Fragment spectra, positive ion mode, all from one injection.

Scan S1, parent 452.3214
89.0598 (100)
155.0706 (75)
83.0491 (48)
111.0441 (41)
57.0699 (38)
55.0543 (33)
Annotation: [M+NH4]+ of C22H42O8: Bis[2-(2-butoxyethoxy)ethyl] hexandioate, CCCCOCCOCCOC(=O)CCCCC(=O)OCCOCCOCCCC, or an isomer much like it. Confidence 0.91. Retention time: 18.8 min. Collision energy 50.
Structure candidates for C22H42O8 [M+NH4]+, most likely first: Bis[2-(2-butoxyethoxy)ethyl] hexandioate, CCCCOCCOCCOC(=O)CCCCC(=O)OCCOCCOCCCC (0.45); not listed (0.55)
Annotated peaks: 55.0543: C4H7+; 57.0699: C4H9+; 83.0491: C5H7O+; 89.0598: C4H9O2+; 111.0441: C6H7O2+; 155.0706: C8H11O3+

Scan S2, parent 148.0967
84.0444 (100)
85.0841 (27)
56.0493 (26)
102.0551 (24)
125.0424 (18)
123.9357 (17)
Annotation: Composition C6H14NO3+; not identified further. Confidence 1.00. Retention time: 18.8 min. Collision energy 50.
Annotated peaks: 56.0493: C3H6N+; 84.0444: C4H6NO+; 102.0551: C4H8NO2+

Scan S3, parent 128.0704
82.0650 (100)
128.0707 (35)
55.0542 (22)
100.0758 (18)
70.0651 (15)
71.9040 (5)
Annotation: Composition C6H10NO2+; not identified further. Confidence 1.00. Retention time: 18.9 min. Collision energy 50.
Structure candidates, most likely first: O=C(O)C1=NCCCC1 as [M+H]+ (0.31); Isoguvacine, O=C(O)C1=CCNCC1 as [M+H]+ (0.07); O=C(O)C1CCC(O)CN1 as [M+H-H2O]+ (0.04); 4-Methylene-proline, C=C1CNC(C(=O)O)C1 as [M+H]+ (0.04); not listed (0.54)
Annotated peaks: 55.0542: C4H7+; 70.0651: C4H8N+; 82.0650: C5H8N+; 100.0758: C5H10NO+; 128.0707: precursor

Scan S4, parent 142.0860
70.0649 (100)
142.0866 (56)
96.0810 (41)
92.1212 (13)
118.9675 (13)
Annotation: Composition C7H12NO2+; not identified further. Confidence 1.00. Retention time: 18.9 min. Collision energy 50.
Annotated peaks: 70.0649: C4H8N+; 96.0810: C6H10N+; 142.0866: precursor

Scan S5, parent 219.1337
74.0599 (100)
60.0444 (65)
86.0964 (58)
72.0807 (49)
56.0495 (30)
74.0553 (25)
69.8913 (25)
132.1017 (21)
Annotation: Composition C9H19N2O4+; not identified further. Likely class: Carboxylic acids and derivatives. Confidence 1.00. Retention time: 18.9 min. Collision energy 50.
Annotated peaks: 56.0495: C3H6N+; 60.0444: C2H6NO+; 72.0807: C4H10N+; 74.0599: C3H8NO+; 86.0964: C5H12N+; 132.1017: C6H14NO2+

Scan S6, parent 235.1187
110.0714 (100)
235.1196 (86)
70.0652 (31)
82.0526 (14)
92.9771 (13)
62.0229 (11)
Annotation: [M+H]+ of C11H14N4O2: Cyclo(his-pro), O=C1C(Cc2cnc[nH]2)N=C(O)C2CCCN12. Likely class: Carboxylic acids and derivatives. Confidence 0.96. Retention time: 18.9 min. Collision energy 50.
Structure candidates for C11H14N4O2 [M+H]+, most likely first: Cyclo(his-pro), O=C1C(Cc2cnc[nH]2)N=C(O)C2CCCN12 (0.96); not listed (0.04)
Annotated peaks: 62.0229: CH4NO2+; 70.0652: C4H8N+ pyrrolinium (proline/pyrrolidine immonium); 110.0714: C5H8N3+ histidine immonium; 235.1196: precursor

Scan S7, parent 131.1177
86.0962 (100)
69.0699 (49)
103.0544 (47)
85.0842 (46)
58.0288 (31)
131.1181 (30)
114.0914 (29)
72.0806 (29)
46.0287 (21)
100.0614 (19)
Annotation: C6H15N2O+; most likely C6H14N2O as [M+H]+. No structure assigned. Likely class: Carboxylic acids and derivatives. Confidence 0.96. Retention time: 18.9 min. Collision energy 50.
Structure candidates for C6H14N2O [M+H]+, most likely first: N-(5-aminopentyl)formamide, NCCCCCNC=O (0.45); not listed (0.55)
Annotated peaks: 46.0287: CH4NO+; 58.0288: C2H4NO+; 69.0699: C5H9+; 72.0806: C4H10N+; 86.0962: C5H12N+; 114.0914: C6H12NO+; 131.1181: precursor

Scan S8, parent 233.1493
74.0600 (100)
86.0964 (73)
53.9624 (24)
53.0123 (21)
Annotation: C10H21N2O4+; most likely C10H20N2O4 as [M+H]+. No structure assigned. Likely class: Carboxylic acids and derivatives. Confidence 0.91. Retention time: 18.9 min. Collision energy 50.
Annotated peaks: 74.0600: C3H8NO+; 86.0964: C5H12N+

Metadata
Instrument: Thermo Orbitrap Exploris 240
Run type: pooled QC
Sample metadata: material: Bacterial cells
Project: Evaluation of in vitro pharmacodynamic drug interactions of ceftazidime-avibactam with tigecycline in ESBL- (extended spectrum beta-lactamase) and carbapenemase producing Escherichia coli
